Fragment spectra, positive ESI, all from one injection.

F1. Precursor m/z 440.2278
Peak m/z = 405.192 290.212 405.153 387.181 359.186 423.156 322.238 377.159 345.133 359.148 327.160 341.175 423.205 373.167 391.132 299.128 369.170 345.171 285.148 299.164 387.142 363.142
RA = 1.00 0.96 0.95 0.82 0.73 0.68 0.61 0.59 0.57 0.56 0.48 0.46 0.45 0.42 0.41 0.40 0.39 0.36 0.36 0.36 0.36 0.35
ann = [C22H29O7+ loss of H2O + NH3] [C18H28NO2+ loss of C4H6O6] - [C22H27O6+ loss of 2 H2O + NH3] [C21H27O5+ loss of CH7NO3] - [C19H32NO3+ loss of C3H2O5] [C20H25O7+ loss of C2H9NO] [C19H21O6+ loss of C3H13NO2] - [C20H23O4+ loss of C2H11NO4] [C21H25O4+ loss of CH9NO4] - - - - [C22H25O5+ loss of H9NO3] [C20H25O5+ loss of C2H9NO3] - [C19H23O3+ loss of C3H11NO5] - -
What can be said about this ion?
The ion is C22H34NO8+. (p = 0.99). Observed at 380 s.

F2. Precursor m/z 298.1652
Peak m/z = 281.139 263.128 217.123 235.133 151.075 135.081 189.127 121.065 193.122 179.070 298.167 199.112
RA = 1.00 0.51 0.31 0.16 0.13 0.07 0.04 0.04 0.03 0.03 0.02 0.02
ann = [C15H21O5+ loss of NH3] [C15H19O4+ loss of H2O + NH3] [C14H17O2+ loss of CH7NO3] [C14H19O3+ loss of CH5NO2] [C9H11O2+ loss of C6H13NO3] [C9H11O+ loss of C6H13NO4] [C13H17O+ loss of C2H7NO4] - - - [precursor] -
Best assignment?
Ion C15H24NO5+, likely [M+NH4]+ of C15H20O5; structure open. (p = 1.00). Observed at 373 s.

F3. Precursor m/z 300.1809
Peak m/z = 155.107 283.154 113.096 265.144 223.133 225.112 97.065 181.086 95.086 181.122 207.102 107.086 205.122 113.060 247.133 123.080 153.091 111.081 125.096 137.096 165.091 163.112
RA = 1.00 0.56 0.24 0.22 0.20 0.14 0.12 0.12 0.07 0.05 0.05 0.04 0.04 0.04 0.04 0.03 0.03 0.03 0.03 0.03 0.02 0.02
ann = [C9H15O2+ loss of C6H11NO3] [C15H23O5+ loss of NH3] [C7H13O+ loss of C8H13NO4] [C15H21O4+ loss of H2O + NH3] [C13H19O3+ loss of C2H7NO2] [C12H17O4+ loss of C3H9NO] [C6H9O+] [C10H13O3+ loss of C5H13NO2] [C7H11+] [C11H17O2+ loss of C4H9NO3] [C12H15O3+ loss of C3H11NO2] [C8H11+ loss of C7H15NO5] [C13H17O2+ loss of C2H9NO3] [C6H9O2+ loss of C9H17NO3] [C15H19O3+ loss of 2 H2O + NH3] - - - - - - -
Identity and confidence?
Ion C15H26NO5+, likely [M+NH4]+ of C15H22O5; structure open. (p = 0.99). Observed at 390 s.

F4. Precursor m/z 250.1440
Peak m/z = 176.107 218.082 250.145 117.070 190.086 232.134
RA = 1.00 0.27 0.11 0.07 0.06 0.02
ann = [C11H14NO+ loss of C3H6O2] - [precursor] [C9H9+ loss of C5H11NO3] [C11H12NO2+ loss of C3H8O] -
Best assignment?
The ion is C14H20NO3+. (p = 0.99). Observed at 371 s.

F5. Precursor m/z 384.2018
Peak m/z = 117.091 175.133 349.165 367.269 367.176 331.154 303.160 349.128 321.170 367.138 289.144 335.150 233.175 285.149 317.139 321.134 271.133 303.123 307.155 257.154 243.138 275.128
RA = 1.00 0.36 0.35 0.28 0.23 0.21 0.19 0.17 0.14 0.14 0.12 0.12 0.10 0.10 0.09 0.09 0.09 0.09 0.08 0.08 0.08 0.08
ann = [C6H13O2+] [C9H19O3+] [C19H25O6+ loss of H2O + NH3] - [C19H27O7+ loss of NH3] [C19H23O5+ loss of 2 H2O + NH3] [C18H23O4+ loss of CH7NO3] - [C18H25O5+ loss of CH5NO2] - [C17H21O4+ loss of C2H9NO3] [C18H23O6+ loss of CH7NO] [C12H25O4+ loss of C7H5NO3] [C18H21O3+ loss of CH9NO4] [C18H21O5+ loss of CH9NO2] [C17H21O6+ loss of C2H9NO] [C17H19O3+ loss of C2H11NO4] [C17H19O5+ loss of C2H11NO2] [C17H23O5+ loss of C2H7NO2] [C17H21O2+ loss of C2H9NO5] [C16H19O2+ loss of C3H11NO5] [C16H19O4+ loss of C3H11NO3]
What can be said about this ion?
Ion C19H30NO7+, likely [M+NH4]+ of C19H26O7; structure open. (p = 0.99). Observed at 368 s.

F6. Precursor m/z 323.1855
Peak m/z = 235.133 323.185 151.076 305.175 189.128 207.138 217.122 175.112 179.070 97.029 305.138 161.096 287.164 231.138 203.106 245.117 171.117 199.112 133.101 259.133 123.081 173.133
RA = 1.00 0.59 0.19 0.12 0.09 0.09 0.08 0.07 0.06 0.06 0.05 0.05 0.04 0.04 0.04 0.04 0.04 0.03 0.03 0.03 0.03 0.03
ann = [C14H19O3+ loss of C4H8O2] [precursor] [C9H11O2+ loss of C9H16O3] [C18H25O4+ loss of H2O] [C13H17O+ loss of C5H10O4] [C13H19O2+ loss of C5H8O3] [C14H17O2+ loss of C4H10O3] [C12H15O+ loss of C6H12O4] [C10H11O3+ loss of C8H16O2] [C5H5O2+] - [C11H13O+ loss of C7H14O4] [C18H23O3+ loss of 2 H2O] [C15H19O2+ loss of C3H8O3] - - - - - - - -
Which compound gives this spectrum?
The ion is C18H27O5+. (p = 1.00). Observed at 369 s.

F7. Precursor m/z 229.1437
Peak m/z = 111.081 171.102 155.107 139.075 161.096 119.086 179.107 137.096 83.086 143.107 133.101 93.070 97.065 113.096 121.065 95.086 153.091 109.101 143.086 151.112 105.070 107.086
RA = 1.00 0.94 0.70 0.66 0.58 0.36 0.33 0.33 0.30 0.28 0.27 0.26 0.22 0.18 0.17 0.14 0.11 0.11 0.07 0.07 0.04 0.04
ann = [C7H11O+ loss of C5H10O3] [C9H15O3+ loss of C3H6O] [C9H15O2+ loss of C3H6O2] [C8H11O2+ loss of C4H10O2] [C11H13O+ loss of CH8O3] [C9H11+ loss of C3H10O4] [C11H15O2+ loss of CH6O2] [C9H13O+ loss of C3H8O3] [C6H11+ loss of C6H10O4] [C8H15O2+ loss of C4H6O2] [C10H13+ loss of C2H8O4] [C7H9+ loss of C5H12O4] [C6H9O+ loss of C6H12O3] [C7H13O+ loss of C5H8O3] [C8H9O+ loss of C4H12O3] [C7H11+ loss of C5H10O4] [C9H13O2+ loss of C3H8O2] [C8H13+ loss of C4H8O4] [C11H11+ loss of CH10O4] [C10H15O+ loss of C2H6O3] - -
Identity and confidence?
The ion is C12H21O4+. (p = 1.00). Observed at 384 s.

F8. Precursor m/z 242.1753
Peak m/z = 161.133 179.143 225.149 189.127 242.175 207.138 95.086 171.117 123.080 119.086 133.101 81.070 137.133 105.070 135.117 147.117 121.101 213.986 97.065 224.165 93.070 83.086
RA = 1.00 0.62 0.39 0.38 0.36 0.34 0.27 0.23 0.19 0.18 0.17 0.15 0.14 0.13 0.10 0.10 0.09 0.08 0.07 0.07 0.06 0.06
ann = [C12H17+ loss of CH7NO3] [C12H19O+ loss of CH5NO2] [C13H21O3+ loss of NH3] [C13H17O+ loss of 2 H2O + NH3] [precursor] [C13H19O2+ loss of H2O + NH3] [C7H11+ loss of C6H13NO3] [C13H15+ loss of H9NO3] [C8H11O+ loss of C5H13NO2] [C9H11+ loss of C4H13NO3] [C10H13+ loss of C3H11NO3] [C6H9+ loss of C7H15NO3] [C10H17+ loss of C3H7NO3] [C8H9+ loss of C5H15NO3] [C10H15+ loss of C3H9NO3] [C11H15+ loss of C2H9NO3] [C9H13+ loss of C4H11NO3] - [C6H9O+ loss of C7H15NO2] [C13H22NO2+ loss of H2O] [C7H9+ loss of C6H15NO3] [C6H11+ loss of C7H13NO3]
What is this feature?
The ion is C13H24NO3+. (p = 0.99). Observed at 377 s.

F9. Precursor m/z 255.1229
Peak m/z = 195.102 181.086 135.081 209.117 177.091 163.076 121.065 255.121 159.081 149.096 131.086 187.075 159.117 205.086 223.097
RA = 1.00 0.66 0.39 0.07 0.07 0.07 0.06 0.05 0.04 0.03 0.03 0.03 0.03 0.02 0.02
ann = [C11H15O3+ loss of C2H4O2] [C10H13O3+ loss of C3H6O2] [C9H11O+ loss of C4H8O4] [C12H17O3+ loss of CH2O2] [C11H13O2+ loss of C2H6O3] [C10H11O2+ loss of C3H8O3] [C8H9O+ loss of C5H10O4] [precursor] [C11H11O+ loss of C2H8O4] - - - - - -
Identity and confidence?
The ion is C13H19O5+. (p = 1.00). Observed at 386 s.

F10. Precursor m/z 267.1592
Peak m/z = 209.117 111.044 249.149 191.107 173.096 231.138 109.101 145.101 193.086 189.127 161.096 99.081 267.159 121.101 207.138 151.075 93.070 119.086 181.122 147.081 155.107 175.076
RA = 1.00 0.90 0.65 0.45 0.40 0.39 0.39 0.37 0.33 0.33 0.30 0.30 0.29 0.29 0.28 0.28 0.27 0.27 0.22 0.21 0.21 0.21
ann = [C12H17O3+ loss of C3H6O] [C6H7O2+ loss of C9H16O2] [C15H21O3+ loss of H2O] [C12H15O2+ loss of C3H8O2] [C12H13O+ loss of C3H10O3] [C15H19O2+ loss of 2 H2O] [C8H13+ loss of C7H10O4] [C11H13+ loss of C4H10O4] [C11H13O3+ loss of C4H10O] [C13H17O+ loss of C2H6O3] [C11H13O+ loss of C4H10O3] [C6H11O+ loss of C9H12O3] [precursor] [C9H13+ loss of C6H10O4] [C13H19O2+ loss of C2H4O2] [C9H11O2+ loss of C6H12O2] [C7H9+ loss of C8H14O4] [C9H11+ loss of C6H12O4] [C11H17O2+ loss of C4H6O2] [C10H11O+ loss of C5H12O3] [C9H15O2+ loss of C6H8O2] -
Identity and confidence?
The ion is C15H23O4+. (p = 1.00). Observed at 388 s.

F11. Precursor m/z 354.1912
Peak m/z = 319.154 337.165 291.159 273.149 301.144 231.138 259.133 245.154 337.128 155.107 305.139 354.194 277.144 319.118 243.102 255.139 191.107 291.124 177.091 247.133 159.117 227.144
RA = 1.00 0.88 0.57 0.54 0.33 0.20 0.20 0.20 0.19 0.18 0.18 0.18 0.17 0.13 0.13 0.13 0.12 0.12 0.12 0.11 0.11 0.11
ann = [C18H23O5+ loss of H2O + NH3] [C18H25O6+ loss of NH3] [C17H23O4+ loss of CH5NO2] [C17H21O3+ loss of CH7NO3] [C18H21O4+ loss of 2 H2O + NH3] [C15H19O2+ loss of C3H9NO4] [C16H19O3+ loss of C2H9NO3] [C16H21O2+ loss of C2H7NO4] - [C9H15O2+ loss of C9H13NO4] [C17H21O5+ loss of CH7NO] [precursor] [C16H21O4+ loss of C2H7NO2] - [C15H15O3+ loss of C3H13NO3] [C17H19O2+ loss of CH9NO4] [C12H15O2+ loss of C6H13NO4] [C16H19O5+ loss of C2H9NO] [C11H13O2+ loss of C7H15NO4] [C15H19O3+ loss of C3H9NO3] [C12H15+ loss of C6H13NO6] [C16H19O+ loss of C2H9NO5]
Identity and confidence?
Ion C18H28NO6+, likely [M+NH4]+ of C18H24O6; structure open. (p = 0.97). Observed at 384 s.

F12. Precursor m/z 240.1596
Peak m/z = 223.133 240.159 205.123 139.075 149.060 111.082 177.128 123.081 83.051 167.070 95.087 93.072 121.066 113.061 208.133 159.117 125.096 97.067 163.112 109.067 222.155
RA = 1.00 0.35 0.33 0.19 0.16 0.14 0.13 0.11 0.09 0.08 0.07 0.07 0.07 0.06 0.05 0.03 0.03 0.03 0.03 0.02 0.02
ann = [C13H19O3+ loss of NH3] [precursor] [C13H17O2+ loss of H2O + NH3] [C8H11O2+ loss of C5H11NO] - - [C12H17O+ loss of CH5NO2] [C8H11O+ loss of C5H11NO2] - [C9H11O3+ loss of C4H11N] - - - - [C12H18NO2+ loss of CH4O] - - - - - -
Which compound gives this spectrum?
Ion C13H22NO3+, likely [M+NH4]+ of C13H18O3; structure open. (p = 0.91). Observed at 379 s.

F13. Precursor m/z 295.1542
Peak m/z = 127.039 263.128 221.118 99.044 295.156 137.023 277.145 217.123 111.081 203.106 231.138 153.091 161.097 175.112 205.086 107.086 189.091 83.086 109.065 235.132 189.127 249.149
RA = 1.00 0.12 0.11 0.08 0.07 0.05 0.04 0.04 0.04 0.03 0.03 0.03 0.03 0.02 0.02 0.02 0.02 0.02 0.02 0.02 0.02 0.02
ann = [C6H7O3+ loss of C10H16O2] [C15H19O4+ loss of CH4O] [C13H17O3+ loss of C3H6O2] [C5H7O2+ loss of C11H16O3] [precursor] [C7H5O3+ loss of C9H18O2] - - - - - - - - - - - - - - - -
Best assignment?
Ion C16H23O5+, likely [M+H]+ of C16H22O5; structure open. (p = 0.94). Observed at 374 s.

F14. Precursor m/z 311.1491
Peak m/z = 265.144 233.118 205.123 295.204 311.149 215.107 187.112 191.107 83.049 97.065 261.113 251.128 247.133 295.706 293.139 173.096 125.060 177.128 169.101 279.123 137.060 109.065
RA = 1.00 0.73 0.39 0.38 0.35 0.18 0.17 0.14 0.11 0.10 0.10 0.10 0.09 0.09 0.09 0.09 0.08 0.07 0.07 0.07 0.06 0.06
ann = [C15H21O4+ loss of CH2O2] [C14H17O3+ loss of C2H6O3] [C13H17O2+ loss of C3H6O4] - [precursor] [C14H15O2+ loss of C2H8O4] [C13H15O+ loss of C3H8O5] [C12H15O2+ loss of C4H8O4] [C5H7O+] [C6H9O+] [C15H17O4+ loss of CH6O2] [C14H19O4+ loss of C2H4O2] [C15H19O3+ loss of CH2O2 + H2O] - [C16H21O5+ loss of H2O] [C12H13O+ loss of C4H10O5] [C7H9O2+ loss of C9H14O4] [C12H17O+ loss of C4H6O5] [C13H13+ loss of C3H10O6] [C15H19O5+ loss of CH4O] [C8H9O2+ loss of C8H14O4] [C7H9O+]
What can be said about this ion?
Ion C16H23O6+, likely [M+H]+ of C16H22O6; structure open. (p = 0.96). Observed at 374 s.

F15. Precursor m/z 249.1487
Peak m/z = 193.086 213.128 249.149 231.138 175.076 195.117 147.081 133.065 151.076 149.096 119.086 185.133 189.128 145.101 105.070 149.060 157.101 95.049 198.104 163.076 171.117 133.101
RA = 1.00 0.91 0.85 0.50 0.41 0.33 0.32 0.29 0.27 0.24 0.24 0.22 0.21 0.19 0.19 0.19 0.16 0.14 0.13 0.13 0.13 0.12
ann = [C11H13O3+ loss of C4H8] [C15H17O+ loss of 2 H2O] [precursor] [C15H19O2+ loss of H2O] [C11H11O2+ loss of C4H10O] [C15H15+ loss of 3 H2O] [C10H11O+ loss of C5H10O2] [C9H9O+ loss of C6H12O2] [C9H11O2+ loss of C6H10O] [C10H13O+ loss of C5H8O2] [C9H11+ loss of C6H10O3] [C14H17+ loss of CH2O2 + H2O] [C13H17O+ loss of C2H4O2] [C11H13+ loss of C4H8O3] [C8H9+ loss of C7H12O3] [C9H9O2+ loss of C6H12O] [C12H13+ loss of C3H8O3] [C6H7O+ loss of C9H14O2] [C14H14O+•] [C10H11O2+ loss of C5H10O] [C13H15+ loss of C2H6O3] [C10H13+ loss of C5H8O3]
Best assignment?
The ion is C15H21O3+. (p = 1.00). Observed at 389 s.

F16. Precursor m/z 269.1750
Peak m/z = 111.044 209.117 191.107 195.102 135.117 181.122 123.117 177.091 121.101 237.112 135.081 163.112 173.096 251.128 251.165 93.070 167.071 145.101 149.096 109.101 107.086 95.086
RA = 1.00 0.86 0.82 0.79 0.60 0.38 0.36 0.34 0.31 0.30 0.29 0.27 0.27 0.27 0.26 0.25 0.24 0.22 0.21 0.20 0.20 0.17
ann = [C6H7O2+ loss of C9H18O2] [C12H17O3+ loss of C3H8O] [C12H15O2+ loss of C3H10O2] [C11H15O3+ loss of C4H10O] [C10H15+ loss of C5H10O4] [C11H17O2+ loss of C4H8O2] [C9H15+ loss of C6H10O4] - [C9H13+ loss of C6H12O4] - [C9H11O+ loss of C6H14O3] [C11H15O+ loss of C4H10O3] [C12H13O+ loss of C3H12O3] - [C15H23O3+ loss of H2O] [C7H9+ loss of C8H16O4] [C9H11O3+ loss of C6H14O] [C11H13+ loss of C4H12O4] [C10H13O+ loss of C5H12O3] [C8H13+ loss of C7H12O4] [C8H11+ loss of C7H14O4] [C7H11+ loss of C8H14O4]
Annotation?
The ion is C15H25O4+. (p = 1.00). Observed at 391 s.

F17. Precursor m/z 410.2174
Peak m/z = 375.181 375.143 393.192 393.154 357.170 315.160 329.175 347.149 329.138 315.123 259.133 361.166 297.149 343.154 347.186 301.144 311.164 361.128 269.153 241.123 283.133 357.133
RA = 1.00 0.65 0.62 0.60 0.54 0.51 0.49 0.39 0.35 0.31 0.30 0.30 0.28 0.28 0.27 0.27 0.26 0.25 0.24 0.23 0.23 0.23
ann = [C21H27O6+ loss of H2O + NH3] - [C21H29O7+ loss of NH3] - [C21H25O5+ loss of 2 H2O + NH3] [C19H23O4+ loss of C2H9NO3] [C20H25O4+ loss of CH7NO3] [C19H23O6+ loss of C2H9NO] [C19H21O5+ loss of C2H11NO2] [C18H19O5+ loss of C3H13NO2] [C16H19O3+ loss of C5H13NO4] [C20H25O6+ loss of CH7NO] [C19H21O3+ loss of C2H11NO4] [C20H23O5+ loss of CH9NO2] [C20H27O5+ loss of CH5NO2] [C18H21O4+ loss of C3H11NO3] [C20H23O3+ loss of CH9NO4] - [C18H21O2+ loss of C3H11NO5] - [C18H19O3+ loss of C3H13NO4] -
Which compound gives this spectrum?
Ion C21H32NO7+, likely [M+NH4]+ of C21H28O7; structure open. (p = 0.96). Observed at 385 s.

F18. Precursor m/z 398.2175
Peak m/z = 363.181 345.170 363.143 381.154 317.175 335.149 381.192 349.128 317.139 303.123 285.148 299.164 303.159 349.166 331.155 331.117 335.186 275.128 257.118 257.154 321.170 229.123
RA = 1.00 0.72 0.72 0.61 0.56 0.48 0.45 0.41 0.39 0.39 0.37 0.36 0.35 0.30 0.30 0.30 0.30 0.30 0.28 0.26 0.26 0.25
ann = [C20H27O6+ loss of H2O + NH3] [C20H25O5+ loss of 2 H2O + NH3] - - [C19H25O4+ loss of CH7NO3] [C18H23O6+ loss of C2H9NO] [C20H29O7+ loss of NH3] - [C18H21O5+ loss of C2H11NO2] [C17H19O5+ loss of C3H13NO2] [C18H21O3+ loss of C2H11NO4] [C19H23O3+ loss of CH9NO4] [C18H23O4+ loss of C2H9NO3] [C19H25O6+ loss of CH7NO] [C19H23O5+ loss of CH9NO2] - [C19H27O5+ loss of CH5NO2] - - [C17H21O2+ loss of C3H11NO5] [C18H25O5+ loss of C2H7NO2] -
What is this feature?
Ion C20H32NO7+, likely [M+NH4]+ of C20H28O7; structure open. (p = 0.99). Observed at 395 s.

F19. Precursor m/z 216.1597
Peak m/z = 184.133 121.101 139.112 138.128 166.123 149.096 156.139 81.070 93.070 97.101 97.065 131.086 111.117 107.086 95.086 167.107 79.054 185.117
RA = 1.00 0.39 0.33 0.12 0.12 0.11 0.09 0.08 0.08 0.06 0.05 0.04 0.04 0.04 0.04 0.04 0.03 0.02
ann = [C10H18NO2+ loss of CH4O] [C9H13+ loss of C2H9NO3] [C9H15O+ loss of C2H7NO2] [C9H16N+ loss of C2H6O3] [C10H16NO+ loss of CH6O2] [C10H13O+ loss of CH9NO2] [C9H18NO+ loss of C2H4O2] [C6H9+ loss of C5H13NO3] [C7H9+ loss of C4H13NO3] [C7H13+ loss of C4H9NO3] [C6H9O+ loss of C5H13NO2] [C10H11+ loss of CH11NO3] [C8H15+ loss of C3H7NO3] - - - - -
Best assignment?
Ion C11H22NO3+, likely [M+H]+ of C11H21NO3; structure open. (p = 1.00). Observed at 386 s.

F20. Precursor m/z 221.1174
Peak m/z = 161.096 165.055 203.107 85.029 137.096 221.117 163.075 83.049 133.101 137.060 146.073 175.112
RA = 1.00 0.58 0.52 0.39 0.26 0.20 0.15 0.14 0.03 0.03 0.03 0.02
ann = [C11H13O+ loss of C2H4O2] [C9H9O3+ loss of C4H8] [C13H15O2+ loss of H2O] [C4H5O2+ loss of C9H12O] [C9H13O+ loss of C4H4O2] [precursor] [C10H11O2+ loss of C3H6O] [C5H7O+ loss of C8H10O2] - - - -
What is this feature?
The ion is C13H17O3+. (p = 1.00). Observed at 393 s.

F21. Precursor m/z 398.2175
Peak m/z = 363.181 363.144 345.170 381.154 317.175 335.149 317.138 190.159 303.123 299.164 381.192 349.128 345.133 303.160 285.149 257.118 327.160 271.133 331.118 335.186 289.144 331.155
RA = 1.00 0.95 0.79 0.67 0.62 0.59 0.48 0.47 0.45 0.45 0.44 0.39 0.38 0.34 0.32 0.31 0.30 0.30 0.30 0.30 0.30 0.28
ann = [C20H27O6+ loss of H2O + NH3] - [C20H25O5+ loss of 2 H2O + NH3] - [C19H25O4+ loss of CH7NO3] [C18H23O6+ loss of C2H9NO] [C18H21O5+ loss of C2H11NO2] [C13H20N+] [C17H19O5+ loss of C3H13NO2] [C19H23O3+ loss of CH9NO4] [C20H29O7+ loss of NH3] - - [C18H23O4+ loss of C2H9NO3] [C18H21O3+ loss of C2H11NO4] - [C20H23O4+ loss of H9NO3] [C17H19O3+ loss of C3H13NO4] - [C19H27O5+ loss of CH5NO2] [C17H21O4+ loss of C3H11NO3] [C19H23O5+ loss of CH9NO2]
Which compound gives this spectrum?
The ion is C20H32NO7+. (p = 1.00). Observed at 375 s.

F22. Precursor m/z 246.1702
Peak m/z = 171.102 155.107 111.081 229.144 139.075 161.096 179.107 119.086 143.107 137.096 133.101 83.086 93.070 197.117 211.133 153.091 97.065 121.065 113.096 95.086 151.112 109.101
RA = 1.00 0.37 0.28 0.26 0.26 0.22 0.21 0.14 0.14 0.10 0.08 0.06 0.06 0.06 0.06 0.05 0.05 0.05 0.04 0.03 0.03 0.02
ann = [C9H15O3+ loss of C3H9NO] [C9H15O2+ loss of C3H9NO2] [C7H11O+ loss of C5H13NO3] [C12H21O4+ loss of NH3] - [C11H13O+ loss of CH11NO3] [C11H15O2+ loss of CH9NO2] [C9H11+ loss of C3H13NO4] [C8H15O2+ loss of C4H9NO2] [C9H13O+ loss of C3H11NO3] [C10H13+ loss of C2H11NO4] [C6H11+ loss of C6H13NO4] [C7H9+ loss of C5H15NO4] [C11H17O3+ loss of CH7NO] [C12H19O3+ loss of H2O + NH3] [C9H13O2+ loss of C3H11NO2] [C6H9O+ loss of C6H15NO3] [C8H9O+ loss of C4H15NO3] - - - -
What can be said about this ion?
The ion is C12H24NO4+. (p = 1.00). Observed at 385 s.

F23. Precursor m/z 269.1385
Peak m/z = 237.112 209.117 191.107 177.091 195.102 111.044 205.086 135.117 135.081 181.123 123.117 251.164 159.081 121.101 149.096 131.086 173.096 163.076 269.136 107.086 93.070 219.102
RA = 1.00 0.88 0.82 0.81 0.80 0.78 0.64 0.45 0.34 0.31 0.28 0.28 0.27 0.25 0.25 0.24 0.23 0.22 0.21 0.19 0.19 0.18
ann = [C13H17O4+ loss of CH4O] [C12H17O3+ loss of C2H4O2] [C12H15O2+ loss of C2H6O3] [C11H13O2+ loss of C3H8O3] [C11H15O3+ loss of C3H6O2] [C6H7O2+ loss of C8H14O3] [C12H13O3+ loss of C2H8O2] [C10H15+ loss of C4H6O5] [C9H11O+ loss of C5H10O4] [C11H17O2+ loss of C3H4O3] [C9H15+ loss of C5H6O5] - [C11H11O+ loss of C3H10O4] [C9H13+ loss of C5H8O5] [C10H13O+ loss of C4H8O4] [C10H11+ loss of C4H10O5] [C12H13O+ loss of C2H8O4] [C10H11O2+ loss of C4H10O3] [precursor] [C8H11+ loss of C6H10O5] [C7H9+ loss of C7H12O5] [C13H15O3+ loss of CH6O2]
Annotation?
The ion is C14H21O5+. (p = 1.00). Observed at 380 s.

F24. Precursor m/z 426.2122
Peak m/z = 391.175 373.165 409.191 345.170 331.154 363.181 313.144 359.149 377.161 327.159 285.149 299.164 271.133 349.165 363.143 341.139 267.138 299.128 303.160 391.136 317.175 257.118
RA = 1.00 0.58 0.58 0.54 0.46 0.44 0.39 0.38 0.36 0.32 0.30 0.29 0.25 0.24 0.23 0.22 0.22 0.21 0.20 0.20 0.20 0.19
ann = [C21H27O7+ loss of H2O + NH3] [C21H25O6+ loss of 2 H2O + NH3] - [C20H25O5+ loss of CH7NO3] [C19H23O5+ loss of C2H9NO3] [C20H27O6+ loss of CH5NO2] [C19H21O4+ loss of C2H11NO4] [C20H23O6+ loss of CH9NO2] - [C20H23O4+ loss of CH9NO4] [C18H21O3+ loss of C3H11NO5] [C19H23O3+ loss of C2H9NO5] - [C19H25O6+ loss of C2H7NO2] - [C20H21O5+ loss of CH11NO3] [C18H19O2+ loss of C3H13NO6] [C18H19O4+ loss of C3H13NO4] [C18H23O4+ loss of C3H9NO4] - [C19H25O4+ loss of C2H7NO4] -
Annotation?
Ion C21H32NO8+, likely [M+NH4]+ of C21H28O8; structure open. (p = 0.96). Observed at 389 s.

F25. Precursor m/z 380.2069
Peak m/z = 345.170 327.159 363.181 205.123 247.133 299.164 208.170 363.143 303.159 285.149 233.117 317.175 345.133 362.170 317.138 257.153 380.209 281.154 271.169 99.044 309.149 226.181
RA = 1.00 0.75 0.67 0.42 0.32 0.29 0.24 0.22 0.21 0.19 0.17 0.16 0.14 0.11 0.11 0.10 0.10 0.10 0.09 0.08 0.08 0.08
ann = [C20H25O5+ loss of H2O + NH3] [C20H23O4+ loss of 2 H2O + NH3] [C20H27O6+ loss of NH3] [C13H17O2+ loss of C7H13NO4] [C15H19O3+ loss of C5H11NO3] [C19H23O3+ loss of CH7NO3] [C13H22NO+ loss of C7H8O5] - [C18H23O4+ loss of C2H7NO2] [C18H21O3+ loss of C2H9NO3] [C14H17O3+ loss of C6H13NO3] [C19H25O4+ loss of CH5NO2] - - [C18H21O5+ loss of C2H9NO] [C17H21O2+ loss of C3H9NO4] [precursor] [C19H21O2+ loss of CH9NO4] [C18H23O2+ loss of C2H7NO4] [C5H7O2+] [C20H21O3+ loss of H9NO3] [C13H24NO2+ loss of C7H6O4]
What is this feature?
The ion is C20H30NO6+. (p = 1.00). Observed at 383 s.

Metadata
Source given for the study: Ocean Environmental Samples
Mass spectrometer: Q Exactive
This injection: method: Q Exactive LC-MS
Title: 220420 PlumesBlooms EnvMetabOrbi
